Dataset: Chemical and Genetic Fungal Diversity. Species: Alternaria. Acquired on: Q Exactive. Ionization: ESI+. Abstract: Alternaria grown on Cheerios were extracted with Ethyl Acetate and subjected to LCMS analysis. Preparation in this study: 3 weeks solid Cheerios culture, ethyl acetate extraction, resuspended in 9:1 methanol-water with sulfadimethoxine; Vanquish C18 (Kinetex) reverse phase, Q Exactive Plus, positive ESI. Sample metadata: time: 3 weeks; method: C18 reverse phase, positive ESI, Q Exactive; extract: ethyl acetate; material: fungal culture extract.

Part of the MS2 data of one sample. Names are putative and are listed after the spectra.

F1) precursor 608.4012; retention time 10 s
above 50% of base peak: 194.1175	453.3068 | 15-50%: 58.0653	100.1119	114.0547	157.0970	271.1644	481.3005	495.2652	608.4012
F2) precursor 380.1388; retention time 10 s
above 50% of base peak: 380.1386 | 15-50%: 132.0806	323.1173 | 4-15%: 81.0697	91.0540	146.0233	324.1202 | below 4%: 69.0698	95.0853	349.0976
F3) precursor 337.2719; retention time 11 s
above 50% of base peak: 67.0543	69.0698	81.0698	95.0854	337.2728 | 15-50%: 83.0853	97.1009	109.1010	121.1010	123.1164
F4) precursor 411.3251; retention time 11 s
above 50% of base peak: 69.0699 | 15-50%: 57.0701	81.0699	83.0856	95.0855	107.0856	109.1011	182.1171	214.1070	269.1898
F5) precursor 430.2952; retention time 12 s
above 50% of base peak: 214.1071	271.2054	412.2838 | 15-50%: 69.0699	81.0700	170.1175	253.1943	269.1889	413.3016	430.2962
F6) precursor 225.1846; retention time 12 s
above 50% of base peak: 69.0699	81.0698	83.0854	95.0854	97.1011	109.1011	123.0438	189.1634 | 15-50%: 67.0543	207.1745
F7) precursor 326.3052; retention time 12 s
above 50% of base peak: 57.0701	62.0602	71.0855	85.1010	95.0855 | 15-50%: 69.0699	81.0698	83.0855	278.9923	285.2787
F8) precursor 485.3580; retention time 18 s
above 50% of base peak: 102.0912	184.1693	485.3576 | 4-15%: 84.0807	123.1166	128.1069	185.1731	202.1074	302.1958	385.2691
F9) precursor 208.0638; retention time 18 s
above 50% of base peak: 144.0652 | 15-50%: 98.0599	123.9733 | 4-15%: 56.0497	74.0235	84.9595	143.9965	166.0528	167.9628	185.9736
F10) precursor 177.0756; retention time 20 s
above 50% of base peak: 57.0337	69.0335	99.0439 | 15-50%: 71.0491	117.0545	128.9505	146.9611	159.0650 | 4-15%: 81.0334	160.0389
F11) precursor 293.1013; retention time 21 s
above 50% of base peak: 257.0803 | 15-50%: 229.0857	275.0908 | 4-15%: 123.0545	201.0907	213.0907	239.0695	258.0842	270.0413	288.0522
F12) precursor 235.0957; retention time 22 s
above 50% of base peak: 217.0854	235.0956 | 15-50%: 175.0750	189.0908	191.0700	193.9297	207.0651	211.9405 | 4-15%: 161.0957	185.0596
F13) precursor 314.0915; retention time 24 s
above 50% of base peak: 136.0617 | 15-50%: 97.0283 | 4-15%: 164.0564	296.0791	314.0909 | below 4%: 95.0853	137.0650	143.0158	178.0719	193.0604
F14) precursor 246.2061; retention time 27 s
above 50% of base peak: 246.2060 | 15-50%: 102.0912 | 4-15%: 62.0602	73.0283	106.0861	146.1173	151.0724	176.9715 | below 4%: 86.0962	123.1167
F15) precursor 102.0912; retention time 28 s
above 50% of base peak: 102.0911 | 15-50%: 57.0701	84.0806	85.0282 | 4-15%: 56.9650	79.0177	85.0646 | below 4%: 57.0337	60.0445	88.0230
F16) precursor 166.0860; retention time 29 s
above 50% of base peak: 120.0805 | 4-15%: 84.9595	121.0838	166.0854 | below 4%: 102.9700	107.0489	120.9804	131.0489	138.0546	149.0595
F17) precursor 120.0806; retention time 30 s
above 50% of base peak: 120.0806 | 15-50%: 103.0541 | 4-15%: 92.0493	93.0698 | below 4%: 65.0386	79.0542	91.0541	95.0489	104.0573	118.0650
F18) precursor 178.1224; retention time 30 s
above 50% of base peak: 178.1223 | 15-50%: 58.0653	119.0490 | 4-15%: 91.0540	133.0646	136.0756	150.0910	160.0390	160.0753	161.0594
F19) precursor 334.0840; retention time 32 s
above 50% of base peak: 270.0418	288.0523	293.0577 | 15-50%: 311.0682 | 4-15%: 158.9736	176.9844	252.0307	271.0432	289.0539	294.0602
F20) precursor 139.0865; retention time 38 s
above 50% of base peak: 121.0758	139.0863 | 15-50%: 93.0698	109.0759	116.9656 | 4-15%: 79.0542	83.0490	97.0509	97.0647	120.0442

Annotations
F1 (608.4012): Likely formula C31H53N5O7 ([M+H]+, ion C31H54N5O7+). Class: Peptidomimetics.
Ranked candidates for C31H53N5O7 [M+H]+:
  CCC(C)C1NC(=O)C2CCCN2C(=O)C(C(C)CC)OC(=O)CCNC(=O)C(C)N(C)C(=O)C(C(C)CC)N(C)C1=O: 0.07
  CCC(C)C1N=C(O)C2CCCN2C(=O)C(CC(C)C)OC(=O)CCN=C(O)C(C)N(C)C(=O)C(C(C)CC)N(C)C1=O: 0.06
  not listed: 0.87
Fragment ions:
  608.4012 C31H54N5O7+ precursor
  481.3005 C24H41N4O6+ (C7H13NO lost)
  453.3068 C23H41N4O5+ (C8H13NO2 lost)
  271.1644 C13H23N2O4+
  194.1175 C11H16NO2+
  157.0970 C7H13N2O2+
  114.0547 C5H8NO2+
  100.1119 C6H14N+
  58.0653 C3H8N+
F2 (380.1388): Formula C24H17N3O2, ion [M+H]+. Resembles Benzomalvin B (CN1C(=O)c2ccccc2-n2c(nc3ccccc3c2=O)C1=Cc1ccccc1) but not peak for peak; possibly an isomer. Class: Organoheterocyclic compounds / Pyrimidodiazepines.
Fragment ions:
  380.1386 C24H18N3O2+ precursor
  349.0976 C23H13N2O2+ (CH5N lost)
  323.1173 C22H15N2O+ (C2H3NO lost)
  132.0806 C9H10N+
  91.0540 C7H7+
F3 (337.2719): Ion formula C21H37O3+; adduct and structure open.
Fragment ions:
  337.2728 C21H37O3+ precursor
  123.1164 C9H15+
  121.1010 C9H13+
  109.1010 C8H13+
  97.1009 C7H13+
  95.0854 C7H11+
  83.0853 C6H11+
  81.0698 C6H9+
  69.0698 C5H9+
  67.0543 C5H7+
F4 (411.3251): Best ion formula, uncertain: C28H43O2+.
Fragment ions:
  269.1898 C19H25O+ (C9H18O lost)
  109.1011 C8H13+
  107.0856 C8H11+
  95.0855 C7H11+
  83.0856 C6H11+
  81.0699 C6H9+
  69.0699 C5H9+
  57.0701 C4H9+
F5 (430.2952): Ion formula C26H40NO4+; adduct and structure open.
Fragment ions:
  430.2962 C26H40NO4+ precursor
  412.2838 C26H38NO3+ (H2O lost)
  271.2054 C19H27O+ (C7H13NO3 lost)
  269.1889 C19H25O+ (C7H15NO3 lost)
  253.1943 C19H25+ (C7H15NO4 lost)
  214.1071 C10H16NO4+
  170.1175 C9H16NO2+
  81.0700 C6H9+
  69.0699 C5H9+
F6 (225.1846): Ion formula C14H25O2+; adduct and structure open.
Fragment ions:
  207.1745 C14H23O+ (H2O lost)
  189.1634 C14H21+ (2 H2O lost)
  109.1011 C8H13+ (C6H12O2 lost)
  97.1011 C7H13+ (C7H12O2 lost)
  95.0854 C7H11+ (C7H14O2 lost)
  83.0854 C6H11+ (C8H14O2 lost)
  81.0698 C6H9+ (C8H16O2 lost)
  69.0699 C5H9+ (C9H16O2 lost)
  67.0543 C5H7+ (C9H18O2 lost)
F7 (326.3052): Lipid: NAE 18:1 (C20H39NO2, [M+H]+).
Fragment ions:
  285.2787 C18H37O2+ (C2H3N lost)
  95.0855 C7H11+
  85.1010 C6H13+
  83.0855 C6H11+
  81.0698 C6H9+
  71.0855 C5H11+
  69.0699 C5H9+
  62.0602 C2H8NO+
  57.0701 C4H9+
F8 (485.3580): Likely formula C26H48N2O6 ([M+H]+, ion C26H49N2O6+). Class: Piperidines.
Ranked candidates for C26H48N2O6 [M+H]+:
  CC1(C)CC(OC(=O)CCC(=O)OC2CC(C)(C)N(CCO)C(C)(C)C2)CC(C)(C)N1CCO: 0.49
  CCON1C(C)(C)CC(OC(=O)CCC(=O)OC2CC(C)(C)N(OCC)C(C)(C)C2)CC1(C)C: 0.05
  not listed: 0.46
Fragment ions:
  485.3576 C26H49N2O6+ precursor
  385.2691 C20H37N2O5+ (C6H12O lost)
  302.1958 C15H28NO5+ (C11H21NO lost)
  202.1074 C9H16NO4+
  184.1693 C11H22NO+
  128.1069 C7H14NO+
  123.1166 C9H15+
  102.0912 C5H12NO+
  84.0807 C5H10N+
F9 (208.0638): Likely formula C7H13NO4S ([M+H]+, ion C7H14NO4S+). Class: Carboxylic acids and derivatives.
Ranked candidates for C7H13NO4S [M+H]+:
  N-Acetylmethionine sulfoxide, CC(=O)NC(CCS(C)=O)C(=O)O: 0.46
  not listed: 0.54
Fragment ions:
  166.0528 C5H12NO3S+ (C2H2O lost)
  144.0652 C6H10NO3+ (CH4OS lost)
  98.0599 C5H8NO+ (C2H6O3S lost)
  74.0235 C2H4NO2+ (C5H10O2S lost)
  56.0497 C3H6N+ (C4H8O4S lost)
F10 (177.0756): Ion formula C7H13O5+; adduct and structure open.
Fragment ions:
  159.0650 C7H11O4+ (H2O lost)
  117.0545 C5H9O3+ (C2H4O2 lost)
  99.0439 C5H7O2+ (C2H6O3 lost)
  81.0334 C5H5O+ (C2H8O4 lost)
  71.0491 C4H7O+ (C3H6O4 lost)
  69.0335 C4H5O+ (C3H8O4 lost)
  57.0337 C3H5O+ (C4H8O4 lost)
F11 (293.1013): Level 3: C15H16O6 | [M+H]+ | Altenuene or isomer | COc1cc(O)c2c(c1)C1=CC(O)C(O)CC1(C)OC2=O. Compound class: Benzopyrans.
Fragment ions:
  275.0908 C15H15O5+ (H2O lost)
  257.0803 C15H13O4+ (2 H2O lost)
  239.0695 C15H11O3+ (3 H2O lost)
  229.0857 C14H13O3+ (CH2O2 + H2O lost)
  213.0907 C14H13O2+ (CH4O4 lost)
  201.0907 C13H13O2+ (C2H4O4 lost)
F12 (235.0957): Likely formula C13H14O4 ([M+H]+, ion C13H15O4+).
Fragment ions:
  235.0956 C13H15O4+ precursor
  217.0854 C13H13O3+ (H2O lost)
  207.0651 C11H11O4+ (C2H4 lost)
  191.0700 C11H11O3+ (C2H4O lost)
  189.0908 C12H13O2+ (CH2O2 lost)
  185.0596 C12H9O2+ (CH6O2 lost)
  175.0750 C11H11O2+ (C2H4O2 lost)
  161.0957 C11H13O+ (C2H2O3 lost)
F13 (314.0915): Tentative: 5'-Deoxy-5'-(methylsulfinyl)adenosine (C11H15N5O4S, [M+H]+), CS(=O)CC1OC(n2cnc3c(N)ncnc32)C(O)C1O, or a close isomer. Compound class: Nucleosides, nucleotides, and analogues > 5'-deoxyribonucleosides.
Fragment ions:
  314.0909 C11H16N5O4S+ precursor
  178.0719 C7H8N5O+ (C4H8O3S lost)
  164.0564 C6H6N5O+ (C5H10O3S lost)
  143.0158 C6H7O2S+ (C5H9N5O2 lost)
  136.0617 C5H6N5+ (C6H10O4S lost)
  97.0283 C5H5O2+
F14 (246.2061): Ion formula C13H28NO3+; adduct and structure open.
Fragment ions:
  246.2060 C13H28NO3+ precursor
  146.1173 C7H16NO2+ (C6H12O lost)
  123.1167 C9H15+ (C4H13NO3 lost)
  106.0861 C4H12NO2+ (C9H16O lost)
  102.0912 C5H12NO+ (C8H16O2 lost)
  86.0962 C5H12N+ (C8H16O3 lost)
  73.0283 C3H5O2+ (C10H23NO lost)
  62.0602 C2H8NO+ (C11H20O2 lost)
F15 (102.0912): Ion formula C5H12NO+; adduct and structure open.
Fragment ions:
  102.0911 C5H12NO+ precursor
  85.0646 C5H9O+ (NH3 lost)
  84.0806 C5H10N+ (H2O lost)
  60.0445 C2H6NO+ (C3H6 lost)
  57.0701 C4H9+ (CH3NO lost)
  57.0337 C3H5O+ (C2H7N lost)
F16 (166.0860): Level 2: Phenylalanine | C9H11NO2 | [M+H]+ | NC(Cc1ccccc1)C(=O)O. Compound class: Carboxylic acids and derivatives.
Fragment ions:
  166.0854 C9H12NO2+ precursor
  149.0595 C9H9O2+ (NH3 lost)
  131.0489 C9H7O+ (H2O + NH3 lost)
  120.0805 C8H10N+ (CH2O2 lost)
  107.0489 C7H7O+ (C2H5NO lost)
F17 (120.0806): Ion formula C8H10N+; adduct and structure open.
Fragment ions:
  120.0806 C8H10N+ precursor
  103.0541 C8H7+ (NH3 lost)
  93.0698 C7H9+ (HCN lost)
  92.0493 C6H6N+ (C2H4 lost)
  91.0541 C7H7+ (CH3N lost)
  79.0542 C6H7+ (C2H3N lost)
  65.0386 C5H5+ (C3H5N lost)
F18 (178.1224): Ion formula C11H16NO+; adduct and structure open.
Ranked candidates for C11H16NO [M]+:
  (2-formylphenyl)methyl-trimethylazanium, C[N+](C)(C)Cc1ccccc1C=O: 0.25
  trimethyl(phenacyl)azanium, C[N+](C)(C)CC(=O)c1ccccc1: 0.04
  (3-formylphenyl)methyl-trimethylazanium, C[N+](C)(C)Cc1cccc(C=O)c1: 0.03
  not listed: 0.68
Fragment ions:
  178.1223 C11H16NO+ precursor
  150.0910 C9H12NO+ (C2H4 lost)
  136.0756 C8H10NO+ (C3H6 lost)
  133.0646 C9H9O+ (C2H7N lost)
  119.0490 C8H7O+ (C3H9N lost)
  91.0540 C7H7+ (C4H9NO lost)
  58.0653 C3H8N+ (C8H8O lost)
F19 (334.0840): Unassigned.
F20 (139.0865): Ion formula C7H11N2O+; adduct and structure open.
Fragment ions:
  139.0863 C7H11N2O+ precursor
  121.0758 C7H9N2+ (H2O lost)
  109.0759 C6H9N2+ (CH2O lost)
  97.0647 C6H9O+ (CH2N2 lost)
  83.0490 C5H7O+ (C2H4N2 lost)
  79.0542 C6H7+ (CH4N2O lost)
